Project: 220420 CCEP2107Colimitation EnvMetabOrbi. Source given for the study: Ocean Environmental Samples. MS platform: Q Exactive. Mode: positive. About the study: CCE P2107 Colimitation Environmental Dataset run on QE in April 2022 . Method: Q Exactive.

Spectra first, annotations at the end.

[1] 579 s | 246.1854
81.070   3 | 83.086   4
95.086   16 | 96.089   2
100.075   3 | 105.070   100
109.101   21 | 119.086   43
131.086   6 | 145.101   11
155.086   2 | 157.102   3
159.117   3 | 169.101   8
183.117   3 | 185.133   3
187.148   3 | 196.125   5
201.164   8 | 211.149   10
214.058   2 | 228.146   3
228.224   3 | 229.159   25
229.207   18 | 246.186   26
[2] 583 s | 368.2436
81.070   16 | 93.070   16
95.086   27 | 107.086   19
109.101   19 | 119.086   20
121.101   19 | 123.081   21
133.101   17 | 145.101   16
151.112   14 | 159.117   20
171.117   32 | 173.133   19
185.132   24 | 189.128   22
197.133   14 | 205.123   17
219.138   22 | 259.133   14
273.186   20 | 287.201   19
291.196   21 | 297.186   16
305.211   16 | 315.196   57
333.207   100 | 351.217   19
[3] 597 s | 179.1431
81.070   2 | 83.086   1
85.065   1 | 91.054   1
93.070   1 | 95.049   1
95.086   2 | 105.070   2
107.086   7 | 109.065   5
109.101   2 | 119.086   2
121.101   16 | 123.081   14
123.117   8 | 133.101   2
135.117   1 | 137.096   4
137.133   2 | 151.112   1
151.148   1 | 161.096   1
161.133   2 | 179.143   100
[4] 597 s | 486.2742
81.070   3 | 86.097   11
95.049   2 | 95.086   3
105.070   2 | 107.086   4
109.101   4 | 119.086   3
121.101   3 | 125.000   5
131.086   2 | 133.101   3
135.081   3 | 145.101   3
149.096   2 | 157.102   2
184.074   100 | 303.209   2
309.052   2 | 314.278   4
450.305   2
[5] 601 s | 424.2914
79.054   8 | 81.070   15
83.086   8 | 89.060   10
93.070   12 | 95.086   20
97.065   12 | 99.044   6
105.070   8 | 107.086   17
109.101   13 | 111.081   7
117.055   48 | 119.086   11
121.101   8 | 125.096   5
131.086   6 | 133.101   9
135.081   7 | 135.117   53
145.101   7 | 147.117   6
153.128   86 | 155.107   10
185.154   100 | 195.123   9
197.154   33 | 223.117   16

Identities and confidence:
1 (246.1854): Composition C16H24NO+; not identified further. Confidence 0.99.
Fragment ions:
m/z 246.186 C16H24NO+ precursor
m/z 229.159 C16H21O+
m/z 211.149 C16H19+
m/z 201.164 C15H21+
m/z 169.101 C13H13+
m/z 145.101 C11H13+
m/z 131.086 C10H11+
m/z 119.086 C9H11+
m/z 109.101 C8H13+
m/z 105.070 C8H9+
m/z 95.086 C7H11+
m/z 83.086 C6H11+
2 (368.2436): C20H34NO5+; most likely C20H30O5 as [M+NH4]+. No structure assigned. Confidence 0.98.
Fragment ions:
m/z 351.217 C20H31O5+
m/z 333.207 C20H29O4+
m/z 315.196 C20H27O3+
m/z 305.211 C19H29O3+
m/z 297.186 C20H25O2+
m/z 291.196 C18H27O3+
m/z 287.201 C19H27O2+
m/z 273.186 C18H25O2+
m/z 219.138 C14H19O2+
m/z 205.123 C13H17O2+
m/z 197.133 C15H17+
m/z 189.128 C13H17O+
m/z 185.132 C14H17+
m/z 173.133 C13H17+
m/z 171.117 C13H15+
m/z 159.117 C12H15+
m/z 151.112 C10H15O+
m/z 145.101 C11H13+
m/z 133.101 C10H13+
m/z 123.081 C8H11O+
m/z 121.101 C9H13+
m/z 119.086 C9H11+
m/z 109.101 C8H13+
m/z 107.086 C8H11+
m/z 95.086 C7H11+
m/z 93.070 C7H9+
m/z 81.070 C6H9+
3 (179.1431): Composition C12H19O+; not identified further. Confidence 1.00.
Fragment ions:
m/z 179.143 C12H19O+ precursor
m/z 161.133 C12H17+
m/z 151.148 C11H19+
m/z 151.112 C10H15O+
m/z 137.133 C10H17+
m/z 137.096 C9H13O+
m/z 135.117 C10H15+
m/z 133.101 C10H13+
m/z 123.117 C9H15+
m/z 123.081 C8H11O+
m/z 121.101 C9H13+
m/z 119.086 C9H11+
m/z 109.101 C8H13+
m/z 109.065 C7H9O+
m/z 107.086 C8H11+
m/z 105.070 C8H9+
m/z 95.086 C7H11+
m/z 93.070 C7H9+
m/z 91.054 C7H7+
m/z 83.086 C6H11+
m/z 81.070 C6H9+
4 (486.2742): No annotation.
5 (424.2914): C20H42NO8+; most likely C20H38O8 as [M+NH4]+. No structure assigned.
Fragment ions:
m/z 223.117 C9H19O6+
m/z 197.154 C12H21O2+
m/z 195.123 C8H19O5+
m/z 185.154 C11H21O2+
m/z 155.107 C9H15O2+
m/z 153.128 C10H17O+
m/z 147.117 C11H15+
m/z 145.101 C11H13+
m/z 135.117 C10H15+
m/z 135.081 C9H11O+
m/z 133.101 C10H13+
m/z 131.086 C10H11+
m/z 125.096 C8H13O+
m/z 121.101 C9H13+
m/z 119.086 C9H11+
m/z 117.055 C5H9O3+
m/z 111.081 C7H11O+
m/z 109.101 C8H13+
m/z 107.086 C8H11+
m/z 105.070 C8H9+
m/z 99.044 C5H7O2+
m/z 97.065 C6H9O+
m/z 95.086 C7H11+
m/z 93.070 C7H9+
m/z 89.060 C4H9O2+
m/z 83.086 C6H11+
m/z 81.070 C6H9+
m/z 79.054 C6H7+
